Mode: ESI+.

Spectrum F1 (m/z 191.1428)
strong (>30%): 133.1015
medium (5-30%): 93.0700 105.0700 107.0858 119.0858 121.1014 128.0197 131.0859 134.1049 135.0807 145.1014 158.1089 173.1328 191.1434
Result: Ion formula C13H19O+; adduct and structure open. Confidence 1.00. RT 3.5 min.

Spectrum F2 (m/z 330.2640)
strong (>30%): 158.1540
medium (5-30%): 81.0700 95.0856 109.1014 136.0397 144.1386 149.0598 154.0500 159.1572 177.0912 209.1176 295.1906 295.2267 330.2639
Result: Ion formula C18H36NO4+; adduct and structure open. Confidence 0.99. RT 3.7 min.

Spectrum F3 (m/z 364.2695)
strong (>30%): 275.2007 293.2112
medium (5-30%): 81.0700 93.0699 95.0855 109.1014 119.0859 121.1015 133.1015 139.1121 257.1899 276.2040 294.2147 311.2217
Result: Ion C18H38NO6+, likely [M+NH4]+ of C18H34O6; structure open. Class: Fatty Acyls. Confidence 0.96. RT 3.7 min.
Possible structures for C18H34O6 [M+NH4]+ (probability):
- Phloionic acid, O=C(O)CCCCCCCC(O)C(O)CCCCCCCC(=O)O: 0.46
- not listed: 0.54

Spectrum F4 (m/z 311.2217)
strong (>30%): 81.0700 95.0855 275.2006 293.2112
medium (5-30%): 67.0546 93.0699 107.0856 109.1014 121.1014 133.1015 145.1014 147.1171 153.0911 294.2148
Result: Ion formula C18H31O4+; adduct and structure open. Confidence 1.00. RT 3.7 min.

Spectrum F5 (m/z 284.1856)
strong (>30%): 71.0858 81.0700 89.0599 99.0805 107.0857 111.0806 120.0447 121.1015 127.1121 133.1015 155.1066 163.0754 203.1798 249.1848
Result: Ion formula C15H26NO4+; adduct and structure open. Confidence 0.97. RT 3.8 min.

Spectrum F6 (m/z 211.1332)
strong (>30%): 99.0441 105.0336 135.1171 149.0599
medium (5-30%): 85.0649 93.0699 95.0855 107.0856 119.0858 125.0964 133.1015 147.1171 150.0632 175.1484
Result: Ion formula C12H19O3+; adduct and structure open. Confidence 1.00. RT 3.8 min.

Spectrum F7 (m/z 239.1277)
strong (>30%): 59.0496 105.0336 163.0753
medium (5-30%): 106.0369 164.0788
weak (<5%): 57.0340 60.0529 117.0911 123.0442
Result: Ion C13H19O4+, likely [M+H]+ of C13H18O4; structure open. Class: Benzene and substituted derivatives. Confidence 0.99. RT 3.9 min.
Possible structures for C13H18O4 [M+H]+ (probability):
- 1-(1-hydroxypropan-2-yloxy)propan-2-yl benzoate, CC(CO)OCC(C)OC(=O)c1ccccc1: 0.05
- 3-(3-hydroxypropoxy)propyl benzoate, O=C(OCCCOCCCO)c1ccccc1: 0.04
- 1-(2-hydroxypropoxy)propan-2-yl benzoate, CC(O)COCC(C)OC(=O)c1ccccc1: 0.03
- not listed: 0.88

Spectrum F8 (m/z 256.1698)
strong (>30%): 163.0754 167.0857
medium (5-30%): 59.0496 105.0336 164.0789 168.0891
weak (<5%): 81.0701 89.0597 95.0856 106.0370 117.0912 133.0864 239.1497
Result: Ion formula C17H22NO+; adduct and structure open. Class: Benzene and substituted derivatives. Confidence 1.00. RT 4.0 min.

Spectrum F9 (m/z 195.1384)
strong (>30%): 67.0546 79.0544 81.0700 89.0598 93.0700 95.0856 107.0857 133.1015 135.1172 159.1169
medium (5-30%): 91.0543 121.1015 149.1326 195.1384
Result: Ion formula C12H19O2+; adduct and structure open. Confidence 1.00. RT 4.1 min.

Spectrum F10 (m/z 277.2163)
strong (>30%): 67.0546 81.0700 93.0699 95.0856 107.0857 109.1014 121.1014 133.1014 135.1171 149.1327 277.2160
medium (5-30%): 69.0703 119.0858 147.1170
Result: Ion formula C18H29O2+; adduct and structure open. Confidence 1.00. RT 4.1 min.

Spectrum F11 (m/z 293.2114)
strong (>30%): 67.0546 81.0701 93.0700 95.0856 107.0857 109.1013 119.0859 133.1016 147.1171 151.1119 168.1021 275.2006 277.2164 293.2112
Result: Ion formula C18H29O3+; adduct and structure open. Class: Fatty Acyls. Confidence 1.00. RT 4.1 min.

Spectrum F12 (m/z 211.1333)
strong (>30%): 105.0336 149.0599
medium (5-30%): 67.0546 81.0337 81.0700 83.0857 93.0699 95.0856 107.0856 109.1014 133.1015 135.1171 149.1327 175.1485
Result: Ion formula C12H19O3+; adduct and structure open. Confidence 1.00. RT 4.1 min.

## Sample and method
Source: Homo sapiens
Instrument: Q Exactive
Study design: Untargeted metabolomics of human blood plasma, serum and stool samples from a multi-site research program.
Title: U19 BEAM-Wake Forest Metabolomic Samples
